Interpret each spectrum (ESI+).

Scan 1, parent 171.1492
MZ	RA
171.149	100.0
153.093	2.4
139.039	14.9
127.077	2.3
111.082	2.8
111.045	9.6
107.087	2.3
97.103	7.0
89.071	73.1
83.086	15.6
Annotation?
C9H19N2O+; most likely C9H18N2O as [M+H]+. No structure assigned. Confidence 0.91. RT = 0.5 min.
Peaks: 171.149: C9H19N2O+ precursor | 89.071: C3H9N2O+ (C6H10 lost) | 83.086: C6H11+ (C3H8N2O lost)
Structure candidates for C9H18N2O [M+H]+, most likely first: 3-Cyclohexyl-1,1-dimethylurea, CN(C)C(=O)NC1CCCCC1 0.25 | 1-Cyclohexyl-3-ethylurea, CCNC(=O)NC1CCCCC1 0.05 | other 0.70

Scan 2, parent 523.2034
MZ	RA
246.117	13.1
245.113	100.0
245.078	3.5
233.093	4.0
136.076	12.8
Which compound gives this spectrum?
The ion is C23H31N4O10+. Class: Polypeptides. Confidence 0.99. RT = 0.6 min.
Peaks: 245.113: C10H17N2O5+ | 233.093: C12H13N2O3+ | 136.076: C8H10NO+

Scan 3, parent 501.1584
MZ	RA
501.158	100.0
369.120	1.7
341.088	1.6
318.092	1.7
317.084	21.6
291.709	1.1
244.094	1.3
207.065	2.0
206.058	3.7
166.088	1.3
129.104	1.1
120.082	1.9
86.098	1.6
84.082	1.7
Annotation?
C20H30NaO13+; most likely C20H30O13 as [M+Na]+. No structure assigned. Confidence 0.91. RT = 0.6 min.
Peaks: 501.158: C20H30NaO13+ precursor | 369.120: C17H21O9+ (C3H9NaO4 lost) | 341.088: C15H17O9+ (C5H13NaO4 lost) | 317.084: C11H18NaO9+ (C9H12O4 lost) | 207.065: C11H11O4+ | 206.058: C11H10O4+•

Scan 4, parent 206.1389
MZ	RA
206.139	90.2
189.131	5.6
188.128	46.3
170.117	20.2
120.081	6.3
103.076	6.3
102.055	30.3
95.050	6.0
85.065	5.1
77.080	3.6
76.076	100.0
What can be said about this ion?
Putatively Dexpanthenol (C9H19NO4, [M+H]+): CC(C)(CO)C(O)C(=O)NCCCO. Class: Lipids and lipid-like molecules / Fatty Acyls. RT = 0.6 min.
Peaks: 206.139: C9H20NO4+ precursor | 188.128: C9H18NO3+ (H2O lost) | 170.117: C9H16NO2+ (2 H2O lost) | 103.076: C5H11O2+ (C4H9NO2 lost) | 102.055: C4H8NO2+ (C5H12O2 lost) | 95.050: C6H7O+ (C3H13NO3 lost) | 85.065: C5H9O+ (C4H11NO3 lost) | 76.076: C3H10NO+ (C6H10O3 lost)

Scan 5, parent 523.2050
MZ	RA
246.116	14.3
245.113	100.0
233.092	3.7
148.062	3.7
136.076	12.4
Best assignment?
The ion is C23H31N4O10+. Class: Polypeptides. Confidence 0.99. RT = 0.7 min.
Peaks: 245.113: C10H17N2O5+ | 136.076: C8H10NO+

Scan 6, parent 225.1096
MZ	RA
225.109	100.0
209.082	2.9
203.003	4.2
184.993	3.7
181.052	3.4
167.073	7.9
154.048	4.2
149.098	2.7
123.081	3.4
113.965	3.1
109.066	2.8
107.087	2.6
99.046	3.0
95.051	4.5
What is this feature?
No annotation. RT = 0.7 min

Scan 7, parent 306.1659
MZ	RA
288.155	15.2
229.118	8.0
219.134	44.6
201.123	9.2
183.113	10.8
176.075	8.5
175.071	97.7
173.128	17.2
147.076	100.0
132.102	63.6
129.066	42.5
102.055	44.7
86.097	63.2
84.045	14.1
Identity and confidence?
C12H24N3O6+; most likely C12H23N3O6 as [M+H]+. No structure assigned. Class: Polypeptides. Confidence 0.98. RT = 0.7 min.
Peaks: 288.155: C12H22N3O5+ (H2O lost) | 229.118: C10H17N2O4+ (C2H7NO2 lost) | 219.134: C9H19N2O4+ (C3H5NO2 lost) | 201.123: C9H17N2O3+ (C3H7NO3 lost) | 183.113: C9H15N2O2+ (C3H9NO4 lost) | 175.071: C6H11N2O4+ (C6H13NO2 lost) | 173.128: C8H17N2O2+ (C4H7NO4 lost) | 147.076: C5H11N2O3+ (C7H13NO3 lost) | 132.102: C6H14NO2+ (C6H10N2O4 lost) | 129.066: C5H9N2O2+ (C7H15NO4 lost) | 102.055: C4H8NO2+ | 86.097: C5H12N+ | 84.045: C4H6NO+
Structure candidates for C12H23N3O6 [M+H]+, most likely first: Ser-Ser-Leu, CC(C)CC(NC(=O)C(CO)NC(=O)C(N)CO)C(=O)O 0.49 | Ser-Ser-Ile, CCC(C)C(NC(=O)C(CO)NC(=O)C(N)CO)C(=O)O 0.10 | other 0.41

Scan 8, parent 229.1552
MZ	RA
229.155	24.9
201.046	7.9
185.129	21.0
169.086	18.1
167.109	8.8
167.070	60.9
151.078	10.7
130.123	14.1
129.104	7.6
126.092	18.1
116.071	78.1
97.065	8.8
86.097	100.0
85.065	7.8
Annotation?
C11H21N2O3+; most likely C11H20N2O3 as [M+H]+. No structure assigned. Class: Carboxylic acids and derivatives. Confidence 0.92. RT = 0.8 min.
Peaks: 229.155: C11H21N2O3+ precursor | 185.129: C9H17N2O2+ (C2H4O lost) | 169.086: C9H13O3+ (C2H8N2 lost) | 130.123: C7H16NO+ (C4H5NO2 lost) | 126.092: C7H12NO+ (C4H9NO2 lost) | 116.071: C5H10NO2+ (C6H11NO lost) | 97.065: C6H9O+ (C5H12N2O2 lost) | 86.097: C5H12N+ (C6H9NO3 lost) | 85.065: C5H9O+ (C6H12N2O2 lost)
Structure candidates for C11H20N2O3 [M+H]+, most likely first: Leucylproline, CC(C)CC(N)C(=O)N1CCCC1C(=O)O 0.09 | H-Ile-Pro-OH, CCC(C)C(N)C(=O)N1CCCC1C(=O)O 0.03 | other 0.88

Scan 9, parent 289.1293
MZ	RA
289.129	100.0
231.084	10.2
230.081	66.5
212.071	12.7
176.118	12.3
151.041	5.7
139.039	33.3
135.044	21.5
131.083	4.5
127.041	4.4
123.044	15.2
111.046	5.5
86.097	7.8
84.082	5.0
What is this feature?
C14H17N4O3+; most likely C14H16N4O3 as [M+H]+. No structure assigned. Confidence 0.76. RT = 0.8 min.
Peaks: 289.129: C14H17N4O3+ precursor | 230.081: C13H12NO3+ (CH5N3 lost) | 212.071: C13H10NO2+ (CH7N3O lost) | 176.118: C10H14N3+ (C4H3NO3 lost) | 139.039: C7H7O3+ (C7H10N4 lost) | 135.044: C8H7O2+ (C6H10N4O lost) | 123.044: C7H7O2+ (C7H10N4O lost) | 86.097: C5H12N+

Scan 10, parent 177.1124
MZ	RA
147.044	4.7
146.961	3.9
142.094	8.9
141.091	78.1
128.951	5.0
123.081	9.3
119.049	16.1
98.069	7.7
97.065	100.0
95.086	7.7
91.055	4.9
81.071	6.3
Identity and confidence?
C8H17O4+; most likely C8H16O4 as [M+H]+. No structure assigned. Confidence 0.97. RT = 0.8 min.
Peaks: 141.091: C8H13O2+ (2 H2O lost) | 97.065: C6H9O+ (C2H8O3 lost) | 95.086: C7H11+ (CH6O4 lost) | 91.055: C7H7+ (CH10O4 lost) | 81.071: C6H9+ (C2H8O4 lost)
Structure candidates for C8H16O4 [M+H]+, most likely first: CC(O)C1(O)CCC(O)OC1C (in silico) 0.18 | 2,3-Dihydropyrenophorolic acid, CC(O)CCC(O)CCC(=O)O 0.04 | other 0.78

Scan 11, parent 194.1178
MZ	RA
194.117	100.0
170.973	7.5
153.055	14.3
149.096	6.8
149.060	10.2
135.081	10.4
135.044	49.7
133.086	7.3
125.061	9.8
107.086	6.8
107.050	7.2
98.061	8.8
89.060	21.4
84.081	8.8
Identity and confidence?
The ion is C11H16NO2+. Confidence 0.98. RT = 0.8 min.
Peaks: 194.117: C11H16NO2+ precursor | 149.096: C10H13O+ (CH3NO lost) | 149.060: C9H9O2+ (C2H7N lost) | 135.044: C8H7O2+ (C3H9N lost) | 107.086: C8H11+ (C3H5NO2 lost) | 107.050: C7H7O+ (C4H9NO lost) | 98.061: C5H8NO+ (C6H8O lost) | 84.081: C5H10N+ (C6H6O2 lost)

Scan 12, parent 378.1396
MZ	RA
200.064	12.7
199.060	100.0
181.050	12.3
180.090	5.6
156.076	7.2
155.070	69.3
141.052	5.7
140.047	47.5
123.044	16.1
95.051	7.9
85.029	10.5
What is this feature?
[M+NH4]+ of C15H20O10: Glucosyringic acid, COc1cc(C(=O)O)cc(OC)c1OC1OC(CO)C(O)C(O)C1O, or an isomer much like it. Class: Tannins. Confidence 0.94. RT = 0.9 min.
Peaks: 199.060: C9H11O5+ (C6H13NO5 lost) | 181.050: C9H9O4+ (C6H15NO6 lost) | 155.070: C8H11O3+ | 140.047: C7H8O3+• | 123.044: C7H7O2+ | 85.029: C4H5O2+
Structure candidates for C15H20O10 [M+NH4]+, most likely first: Glucosyringic acid, COc1cc(C(=O)O)cc(OC)c1OC1OC(CO)C(O)C(O)C1O 0.40 | Benzoic acid + 1O, 2MeO, O-Hex, COc1cc(C(=O)OC2OC(CO)C(O)C(O)C2O)cc(OC)c1O 0.12 | other 0.48

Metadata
Listed for the study as a whole: Homo sapiens, environmental samples
Instrument: Orbitrap (Q-Exactive)
Preparation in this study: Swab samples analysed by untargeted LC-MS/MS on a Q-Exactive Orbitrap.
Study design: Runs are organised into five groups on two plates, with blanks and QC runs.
Material: swab
Repository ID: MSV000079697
